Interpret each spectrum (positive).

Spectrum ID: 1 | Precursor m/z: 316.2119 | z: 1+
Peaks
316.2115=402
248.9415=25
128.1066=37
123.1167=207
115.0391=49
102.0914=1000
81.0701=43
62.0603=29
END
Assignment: Likely formula C16H29NO5 ([M+H]+, ion C16H30NO5+). Likely class: Fatty Acyls. tR 117 s.
Peak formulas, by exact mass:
  m/z 316.2115 precursor
  m/z 123.1167 C9H15+ (loss of C7H15NO5)
  m/z 115.0391 C5H7O3+
  m/z 102.0914 C5H12NO+
  m/z 81.0701 C6H9+
Possible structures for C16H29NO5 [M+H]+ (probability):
  COC(=O)CCC(=O)OCCN1C(C)(C)CC(O)CC1(C)C: 0.11
  CC1(C)CC(OC(=O)CCCC(=O)O)CC(C)(C)N1CCO (in silico): 0.03
  COC(=O)CCC(=O)OC1CC(C)(C)N(CCO)C(C)(C)C1 (in silico): 0.03
  something else: 0.83

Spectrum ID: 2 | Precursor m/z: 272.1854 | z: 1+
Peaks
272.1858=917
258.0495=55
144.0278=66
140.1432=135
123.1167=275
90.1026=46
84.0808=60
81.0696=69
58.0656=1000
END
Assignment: Likely formula C14H25NO4 ([M+H]+, ion C14H26NO4+). Likely class: Fatty Acyls. tR 133 s.
Peak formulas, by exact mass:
  m/z 272.1858 precursor
  m/z 140.1432 C9H18N+ (loss of C5H8O4)
  m/z 123.1167 C9H15+ (loss of C5H11NO4)
  m/z 84.0808 C5H10N+ (loss of C9H16O4)
  m/z 81.0696 C6H9+ (loss of C8H17NO4)
  m/z 58.0656 C3H8N+
Possible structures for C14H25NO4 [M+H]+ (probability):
  COC(=O)CCC(=O)OC1CC(C)(C)NC(C)(C)C1: 0.25
  CC1(C)CC(OC(=O)CCCC(=O)O)CC(C)(C)N1: 0.23
  CC(CC(=O)OC1CC(C)(C)NC(C)(C)C1)C(=O)O: 0.04
  something else: 0.48

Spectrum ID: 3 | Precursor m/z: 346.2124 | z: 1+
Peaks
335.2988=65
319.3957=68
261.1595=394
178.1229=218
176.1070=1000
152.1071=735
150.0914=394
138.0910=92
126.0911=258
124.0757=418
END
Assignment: Tentative composition C19H28N3O3+. tR 148 s.
Peak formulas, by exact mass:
  m/z 261.1595 C15H21N2O2+ (loss of C4H7NO)
  m/z 178.1229 C11H16NO+ (loss of C8H12N2O2)
  m/z 176.1070 C11H14NO+ (loss of C8H14N2O2)
  m/z 152.1071 C9H14NO+ (loss of C10H14N2O2)
  m/z 150.0914 C9H12NO+ (loss of C10H16N2O2)
  m/z 138.0910 C8H12NO+
  m/z 126.0911 C7H12NO+
  m/z 124.0757 C7H10NO+

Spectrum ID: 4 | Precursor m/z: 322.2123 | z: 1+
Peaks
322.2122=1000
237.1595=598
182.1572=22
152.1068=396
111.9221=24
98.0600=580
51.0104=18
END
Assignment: Likely formula C17H27N3O3 ([M+H]+, ion C17H28N3O3+). tR 150 s.
Peak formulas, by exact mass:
  m/z 322.2122 precursor
  m/z 237.1595 C13H21N2O2+ (loss of C4H7NO)
  m/z 152.1068 C9H14NO+ (loss of C8H14N2O2)
  m/z 98.0600 C5H8NO+

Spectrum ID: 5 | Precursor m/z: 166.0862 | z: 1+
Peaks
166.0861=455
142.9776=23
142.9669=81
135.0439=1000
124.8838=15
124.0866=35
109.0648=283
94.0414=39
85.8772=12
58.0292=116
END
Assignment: Likely formula C9H11NO2 ([M+H]+, ion C9H12NO2+). tR 151 s.
Peak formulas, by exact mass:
  m/z 166.0861 precursor
  m/z 135.0439 C8H7O2+ (loss of CH5N)
  m/z 109.0648 C7H9O+ (loss of C2H3NO)
  m/z 58.0292 C2H4NO+ (loss of C7H8O)
Possible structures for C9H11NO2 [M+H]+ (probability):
  4-methoxy-N-methylbenzamide, CNC(=O)c1ccc(OC)cc1: 0.36
  3-methoxy-N-methylbenzamide, CNC(=O)c1cccc(OC)c1: 0.08
  something else: 0.56

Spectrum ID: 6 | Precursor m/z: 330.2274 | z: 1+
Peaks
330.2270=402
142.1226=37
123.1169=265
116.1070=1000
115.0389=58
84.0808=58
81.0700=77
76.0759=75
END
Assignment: Likely formula C17H31NO5 ([M+H]+, ion C17H32NO5+). Likely class: Fatty Acyls. tR 154 s.
Peak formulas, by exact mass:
  m/z 330.2270 precursor
  m/z 123.1169 C9H15+
  m/z 116.1070 C6H14NO+
  m/z 115.0389 C5H7O3+
  m/z 84.0808 C5H10N+
  m/z 81.0700 C6H9+
  m/z 76.0759 C3H10NO+
Possible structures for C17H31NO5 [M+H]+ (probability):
  COCCN1C(C)(C)CC(OC(=O)CCCC(=O)O)CC1(C)C (in silico): 0.09
  COCCN1C(C)(C)CC(OC(=O)CCC(=O)OC)CC1(C)C (in silico): 0.06
  something else: 0.85

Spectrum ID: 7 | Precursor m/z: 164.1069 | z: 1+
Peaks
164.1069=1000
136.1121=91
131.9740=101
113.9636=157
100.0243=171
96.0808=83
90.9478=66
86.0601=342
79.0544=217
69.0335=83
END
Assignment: Composition C10H14NO+; not identified further. tR 158 s.
Peak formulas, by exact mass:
  m/z 164.1069 precursor
  m/z 136.1121 C9H14N+ (loss of CO)
  m/z 96.0808 C6H10N+ (loss of C4H4O)
  m/z 86.0601 C4H8NO+ (loss of C6H6)
  m/z 79.0544 C6H7+ (loss of C4H7NO)
  m/z 69.0335 C4H5O+ (loss of C6H9N)

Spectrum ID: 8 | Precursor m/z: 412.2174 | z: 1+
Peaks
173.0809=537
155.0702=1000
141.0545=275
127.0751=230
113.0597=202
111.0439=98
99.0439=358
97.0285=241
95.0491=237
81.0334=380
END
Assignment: Likely formula C17H30O10 ([M+NH4]+, ion C17H34NO10+). tR 163 s.
Peak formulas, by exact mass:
  m/z 173.0809 C8H13O4+
  m/z 155.0702 C8H11O3+
  m/z 141.0545 C7H9O3+
  m/z 127.0751 C7H11O2+
  m/z 113.0597 C6H9O2+
  m/z 111.0439 C6H7O2+
  m/z 99.0439 C5H7O2+
  m/z 97.0285 C5H5O2+
  m/z 95.0491 C6H7O+
  m/z 81.0334 C5H5O+

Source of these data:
Source given for the study: environmental samples
Mass spectrometer: Q Exactive
Study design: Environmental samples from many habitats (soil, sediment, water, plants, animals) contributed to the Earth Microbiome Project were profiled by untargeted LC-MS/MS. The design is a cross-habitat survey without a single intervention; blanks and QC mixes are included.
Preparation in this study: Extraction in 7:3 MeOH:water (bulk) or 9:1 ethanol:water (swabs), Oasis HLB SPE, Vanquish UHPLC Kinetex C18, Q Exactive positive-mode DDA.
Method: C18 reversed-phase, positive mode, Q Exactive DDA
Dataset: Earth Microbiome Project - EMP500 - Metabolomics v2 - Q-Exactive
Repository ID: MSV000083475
